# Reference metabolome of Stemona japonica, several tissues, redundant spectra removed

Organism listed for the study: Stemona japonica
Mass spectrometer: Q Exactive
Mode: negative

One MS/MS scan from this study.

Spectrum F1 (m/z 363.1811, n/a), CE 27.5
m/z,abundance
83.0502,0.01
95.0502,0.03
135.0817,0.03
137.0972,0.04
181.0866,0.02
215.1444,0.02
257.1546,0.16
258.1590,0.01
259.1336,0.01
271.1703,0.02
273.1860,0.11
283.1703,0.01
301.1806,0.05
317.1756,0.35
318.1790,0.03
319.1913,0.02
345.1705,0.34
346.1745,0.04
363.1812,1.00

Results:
F1 (363.1811): Level 3: related to the [M-H]- ion of a known compound, C=C1CC2(C(=O)O)CC1CCC2C1(C)CCCC2(C)C(=O)OC(O)C21, with +O (+15.9949 Da). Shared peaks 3, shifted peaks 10. So [M-H]- of C20H28O6. Most simply an extra oxygen (hydroxylated or oxidized form), position undetermined. Treat the relationship as a lead only.
Peaks: 363.1812 precursor; 345.1705 C20H25O5-; 319.1913 C19H27O4-; 317.1756 C19H25O4-; 301.1806 C19H25O3-; 283.1703 C19H23O2-; 273.1860 C18H25O2-; 271.1703 C18H23O2-; 257.1546 C17H21O2-; 181.0866 C10H13O3-; 137.0972 C9H13O-; 135.0817 C9H11O-
